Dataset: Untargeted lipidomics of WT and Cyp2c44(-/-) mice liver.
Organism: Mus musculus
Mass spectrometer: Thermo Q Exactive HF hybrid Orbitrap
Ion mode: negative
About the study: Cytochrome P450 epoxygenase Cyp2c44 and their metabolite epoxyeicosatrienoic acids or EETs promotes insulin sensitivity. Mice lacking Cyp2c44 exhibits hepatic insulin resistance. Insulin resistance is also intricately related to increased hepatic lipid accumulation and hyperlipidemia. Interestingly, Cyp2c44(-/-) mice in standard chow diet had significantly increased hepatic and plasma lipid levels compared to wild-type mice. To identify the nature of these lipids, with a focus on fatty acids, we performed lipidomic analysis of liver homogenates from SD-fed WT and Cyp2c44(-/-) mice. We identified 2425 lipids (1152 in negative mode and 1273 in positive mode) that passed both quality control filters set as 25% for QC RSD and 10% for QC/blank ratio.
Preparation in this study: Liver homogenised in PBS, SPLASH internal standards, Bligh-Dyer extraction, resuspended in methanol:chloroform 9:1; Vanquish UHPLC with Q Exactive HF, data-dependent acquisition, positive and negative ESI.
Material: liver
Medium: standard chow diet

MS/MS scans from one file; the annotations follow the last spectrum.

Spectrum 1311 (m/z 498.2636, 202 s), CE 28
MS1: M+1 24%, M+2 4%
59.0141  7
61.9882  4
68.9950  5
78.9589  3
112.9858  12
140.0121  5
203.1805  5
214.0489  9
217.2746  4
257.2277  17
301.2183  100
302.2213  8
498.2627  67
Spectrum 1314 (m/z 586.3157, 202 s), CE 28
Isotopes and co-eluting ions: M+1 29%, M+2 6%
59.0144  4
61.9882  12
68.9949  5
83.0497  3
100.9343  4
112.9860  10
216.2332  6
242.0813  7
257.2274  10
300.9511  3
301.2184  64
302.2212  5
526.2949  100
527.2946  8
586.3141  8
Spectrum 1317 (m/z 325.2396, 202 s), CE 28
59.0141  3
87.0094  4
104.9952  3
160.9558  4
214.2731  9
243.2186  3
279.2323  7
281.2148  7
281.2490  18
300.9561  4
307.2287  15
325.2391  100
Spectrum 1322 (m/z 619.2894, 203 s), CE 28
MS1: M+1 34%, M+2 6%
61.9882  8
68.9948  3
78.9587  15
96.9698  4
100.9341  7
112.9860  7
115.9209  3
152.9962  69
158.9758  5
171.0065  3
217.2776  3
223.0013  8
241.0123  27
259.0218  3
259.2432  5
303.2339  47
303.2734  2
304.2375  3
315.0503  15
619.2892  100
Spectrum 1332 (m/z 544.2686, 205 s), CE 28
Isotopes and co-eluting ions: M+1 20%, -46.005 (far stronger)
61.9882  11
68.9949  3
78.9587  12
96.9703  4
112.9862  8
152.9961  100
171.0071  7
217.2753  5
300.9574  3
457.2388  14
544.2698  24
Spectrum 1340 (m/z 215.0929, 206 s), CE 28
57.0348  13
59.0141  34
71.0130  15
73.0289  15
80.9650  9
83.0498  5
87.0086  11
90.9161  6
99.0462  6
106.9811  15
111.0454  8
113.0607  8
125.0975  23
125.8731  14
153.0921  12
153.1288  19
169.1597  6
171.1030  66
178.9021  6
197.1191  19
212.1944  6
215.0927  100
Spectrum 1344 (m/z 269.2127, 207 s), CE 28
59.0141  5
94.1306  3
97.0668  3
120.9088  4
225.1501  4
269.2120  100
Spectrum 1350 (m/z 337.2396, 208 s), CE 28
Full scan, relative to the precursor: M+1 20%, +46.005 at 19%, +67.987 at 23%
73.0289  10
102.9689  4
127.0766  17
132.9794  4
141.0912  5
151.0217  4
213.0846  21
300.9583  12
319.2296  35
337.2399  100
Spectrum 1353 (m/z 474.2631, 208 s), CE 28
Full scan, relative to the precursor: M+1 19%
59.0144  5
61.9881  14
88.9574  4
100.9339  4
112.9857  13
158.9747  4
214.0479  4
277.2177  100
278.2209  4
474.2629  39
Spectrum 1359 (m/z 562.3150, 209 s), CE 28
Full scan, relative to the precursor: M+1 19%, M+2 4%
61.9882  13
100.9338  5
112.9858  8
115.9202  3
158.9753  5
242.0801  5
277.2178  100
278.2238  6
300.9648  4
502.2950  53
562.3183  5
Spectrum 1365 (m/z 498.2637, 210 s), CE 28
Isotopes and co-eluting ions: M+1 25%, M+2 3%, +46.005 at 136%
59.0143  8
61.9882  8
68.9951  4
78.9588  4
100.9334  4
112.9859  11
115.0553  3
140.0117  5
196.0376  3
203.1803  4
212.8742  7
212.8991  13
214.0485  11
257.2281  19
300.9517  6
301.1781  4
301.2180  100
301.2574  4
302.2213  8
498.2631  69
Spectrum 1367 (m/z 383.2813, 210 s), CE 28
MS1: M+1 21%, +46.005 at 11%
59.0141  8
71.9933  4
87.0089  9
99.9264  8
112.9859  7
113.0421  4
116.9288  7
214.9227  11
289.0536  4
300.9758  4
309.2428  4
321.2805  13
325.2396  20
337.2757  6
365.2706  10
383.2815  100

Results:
1311 (498.2636): Level 3: LPE 20:5 | C25H42NO7P | [M-H]-.
Peaks:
  498.2627 C25H41NO7P- (precursor)
  301.2183 C20H29O2-
  257.2277 C19H29-
  214.0489 C5H13NO6P-
  203.1805 C15H23-
  140.0121 C2H7NO4P-
  59.0141 C2H3O2-
1314 (586.3157): [M+HCOO]- of LPC 20:5, C28H48NO7P (rule-based lipid annotation).
Peaks:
  586.3141 C29H49NO9P- (precursor)
  526.2949 C27H45NO7P-
  301.2184 C20H29O2-
  257.2274 C19H29-
  242.0813 C7H17NO6P-
  216.2332 C13H30NO-
1317 (325.2396): Composition C19H33O4-; not identified further. Estimated probability 0.99.
Peaks:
  325.2391 C19H33O4- (precursor)
  307.2287 C19H31O3-
  281.2490 C18H33O2-
  87.0094 C3H3O3-
  59.0141 C2H3O2-
1322 (619.2894): LPI 20:4, C29H49O12P, [M-H]-; lysophosphatidylinositol by its class-specific fragments.
Peaks:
  619.2892 C29H48O12P- (precursor)
  303.2339 C20H31O2-
  259.2432 C19H31-
  241.0123 C6H10O8P-
  223.0013 C6H8O7P-
  171.0065 C3H8O6P-
  152.9962 C3H6O5P-
  96.9698 H2O4P-
  78.9587 O3P-
1332 (544.2686): Composition C26H43NO9P-; not identified further. Class: Glycerophospholipids.
Peaks:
  544.2698 C26H43NO9P- (precursor)
  171.0071 C3H8O6P-
  152.9961 C3H6O5P-
  96.9703 H2O4P-
  78.9587 O3P-
1340 (215.0929): Composition C10H15O5-; not identified further.
Peaks:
  215.0927 C10H15O5- (precursor)
  171.1030 C9H15O3-
  153.0921 C9H13O2-
  125.0975 C8H13O-
  113.0607 C6H9O2-
  111.0454 C6H7O2-
  99.0462 C5H7O2-
  87.0086 C3H3O3-
  83.0498 C5H7O-
  73.0289 C3H5O2-
  71.0130 C3H3O2-
  59.0141 C2H3O2-
  57.0348 C3H5O-
1344 (269.2127): Composition C16H29O3-; not identified further.
Peaks:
  269.2120 C16H29O3- (precursor)
  225.1501 C13H21O3-
  97.0668 C6H9O-
  59.0141 C2H3O2-
1350 (337.2396): Composition C20H33O4-; not identified further. Estimated probability 0.93.
Peaks:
  337.2399 C20H33O4- (precursor)
  319.2296 C20H31O3-
  127.0766 C7H11O2-
  73.0289 C3H5O2-
1353 (474.2631): lysophosphatidylethanolamine; LPE 18:3; C23H42NO7P; [M-H]-.
Peaks:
  474.2629 C23H41NO7P- (precursor)
  277.2177 C18H29O2-
  59.0144 C2H3O2-
1359 (562.3150): Level 3: LPC 18:3 | C26H48NO7P | [M+HCOO]-.
Peaks:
  562.3183 C27H49NO9P- (precursor)
  502.2950 C25H45NO7P-
  277.2178 C18H29O2-
  242.0801 C7H17NO6P-
1365 (498.2637): lysophosphatidylethanolamine; LPE 20:5; C25H42NO7P; [M-H]-.
Peaks:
  498.2631 C25H41NO7P- (precursor)
  301.2180 C20H29O2-
  257.2281 C19H29-
  214.0485 C5H13NO6P-
  140.0117 C2H7NO4P-
  59.0143 C2H3O2-
1367 (383.2813): Composition C22H39O5-; not identified further. Estimated probability 0.99.
Peaks:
  383.2815 C22H39O5- (precursor)
  365.2706 C22H37O4-
  337.2757 C21H37O3-
  325.2396 C19H33O4-
  321.2805 C21H37O2-
  87.0089 C3H3O3-
  59.0141 C2H3O2-
